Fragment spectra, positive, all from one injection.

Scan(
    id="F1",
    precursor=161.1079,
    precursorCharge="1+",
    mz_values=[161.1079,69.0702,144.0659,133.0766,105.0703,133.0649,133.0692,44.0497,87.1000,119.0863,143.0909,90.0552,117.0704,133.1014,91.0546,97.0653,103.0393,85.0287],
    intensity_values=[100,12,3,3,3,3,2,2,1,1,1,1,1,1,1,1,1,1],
    label=["C10H13N2+ (precursor)","C5H9+ (C5H4N2 lost)","","C8H9N2+ (C2H4 lost)","C8H9+ (C2H4N2 lost)","","","C2H6N+ (C8H7N lost)","","C9H11+ (CH2N2 lost)","","","C9H9+ (CH4N2 lost)","","C7H7+ (C3H6N2 lost)","","",""]
)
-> The ion is C10H13N2+. Collision energy 20.

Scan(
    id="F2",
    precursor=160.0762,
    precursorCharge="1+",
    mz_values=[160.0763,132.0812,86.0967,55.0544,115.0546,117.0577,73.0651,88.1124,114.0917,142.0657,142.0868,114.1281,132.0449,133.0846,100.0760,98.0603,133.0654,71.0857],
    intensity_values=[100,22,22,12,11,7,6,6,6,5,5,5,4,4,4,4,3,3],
    label=["C10H10NO+ (precursor)","C9H10N+ (CO lost)","","C4H7+ (C6H3NO lost)","C9H7+ (CH3NO lost)","C8H7N+•","","","","C10H8N+ (H2O lost)","","","C8H6NO+ (C2H4 lost)","","","","C9H9O+ (HCN lost)",""]
)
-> Ion C10H10NO+, likely [M+H]+ of C10H9NO; structure open. Collision energy 50.

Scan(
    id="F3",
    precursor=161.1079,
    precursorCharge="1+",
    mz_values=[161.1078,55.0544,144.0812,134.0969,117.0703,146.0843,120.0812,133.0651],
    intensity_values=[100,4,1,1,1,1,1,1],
    label=["C10H13N2+ (precursor)","C4H7+ (C6H6N2 lost)","C10H10N+ (NH3 lost)","C9H12N+ (HCN lost)","C9H9+ (CH4N2 lost)","C9H10N2+•","C8H10N+ (C2H3N lost)",""]
)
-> Ion C10H13N2+, likely [M+H]+ of C10H12N2; structure open. Collision energy 20.

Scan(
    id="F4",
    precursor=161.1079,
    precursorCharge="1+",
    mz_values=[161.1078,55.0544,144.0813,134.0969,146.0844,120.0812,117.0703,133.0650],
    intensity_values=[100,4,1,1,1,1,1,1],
    label=["C10H13N2+ (precursor)","C4H7+ (C6H6N2 lost)","C10H10N+ (NH3 lost)","C9H12N+ (HCN lost)","C9H10N2+•","C8H10N+ (C2H3N lost)","C9H9+ (CH4N2 lost)",""]
)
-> Ion C10H13N2+, likely [M+H]+ of C10H12N2; structure open. Collision energy 20.

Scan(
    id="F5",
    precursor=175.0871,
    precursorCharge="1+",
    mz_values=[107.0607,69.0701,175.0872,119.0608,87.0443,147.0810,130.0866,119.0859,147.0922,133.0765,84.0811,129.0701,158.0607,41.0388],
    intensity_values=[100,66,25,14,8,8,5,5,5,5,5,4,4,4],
    label=["C6H7N2+ (C4H4O lost)","","C10H11N2O+ (precursor)","C7H7N2+ (C3H4O lost)","","","","C9H11+ (CN2O lost)","C9H11N2+ (CO lost)","C8H9N2+ (C2H2O lost)","","","C10H8NO+ (NH3 lost)","C3H5+ (C7H6N2O lost)"]
)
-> Ion C10H11N2O+, likely [M+H]+ of C10H10N2O; structure open. Collision energy 30.

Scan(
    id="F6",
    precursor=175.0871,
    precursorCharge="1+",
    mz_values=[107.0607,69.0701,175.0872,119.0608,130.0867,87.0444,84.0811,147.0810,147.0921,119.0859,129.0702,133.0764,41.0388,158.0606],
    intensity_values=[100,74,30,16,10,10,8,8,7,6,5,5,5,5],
    label=["C6H7N2+ (C4H4O lost)","","C10H11N2O+ (precursor)","C7H7N2+ (C3H4O lost)","","","","","C9H11N2+ (CO lost)","C9H11+ (CN2O lost)","","C8H9N2+ (C2H2O lost)","C3H5+ (C7H6N2O lost)","C10H8NO+ (NH3 lost)"]
)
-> Ion C10H11N2O+, likely [M+H]+ of C10H10N2O; structure open. Collision energy 30.

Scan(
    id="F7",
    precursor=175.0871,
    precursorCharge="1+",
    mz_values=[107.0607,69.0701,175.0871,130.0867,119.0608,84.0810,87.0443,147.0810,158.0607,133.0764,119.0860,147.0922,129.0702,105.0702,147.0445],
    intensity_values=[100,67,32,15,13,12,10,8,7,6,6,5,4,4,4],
    label=["C6H7N2+ (C4H4O lost)","","C10H11N2O+ (precursor)","","C7H7N2+ (C3H4O lost)","","","","C10H8NO+ (NH3 lost)","C8H9N2+ (C2H2O lost)","C9H11+ (CN2O lost)","C9H11N2+ (CO lost)","","C8H9+ (C2H2N2O lost)",""]
)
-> Ion C10H11N2O+, likely [M+H]+ of C10H10N2O; structure open. Collision energy 30.

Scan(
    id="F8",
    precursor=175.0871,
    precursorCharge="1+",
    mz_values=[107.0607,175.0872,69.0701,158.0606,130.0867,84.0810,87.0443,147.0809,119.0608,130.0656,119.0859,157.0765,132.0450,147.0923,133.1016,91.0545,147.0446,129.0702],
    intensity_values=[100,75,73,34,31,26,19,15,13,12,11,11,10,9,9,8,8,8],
    label=["C6H7N2+ (C4H4O lost)","C10H11N2O+ (precursor)","","C10H8NO+ (NH3 lost)","","","","","C7H7N2+ (C3H4O lost)","C9H8N+ (CH3NO lost)","C9H11+ (CN2O lost)","C10H9N2+ (H2O lost)","C8H6NO+ (C2H5N lost)","C9H11N2+ (CO lost)","","C7H7+ (C3H4N2O lost)","",""]
)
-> Ion C10H11N2O+, likely [M+H]+ of C10H10N2O; structure open. Collision energy 30.

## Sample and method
Mass spectrometer: Thermo Orbitrap Exploris 480
Study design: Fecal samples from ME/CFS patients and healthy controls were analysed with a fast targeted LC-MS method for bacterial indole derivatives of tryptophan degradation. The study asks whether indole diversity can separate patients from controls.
Clinical group: ME/CFS patient
Material: feces
Extract: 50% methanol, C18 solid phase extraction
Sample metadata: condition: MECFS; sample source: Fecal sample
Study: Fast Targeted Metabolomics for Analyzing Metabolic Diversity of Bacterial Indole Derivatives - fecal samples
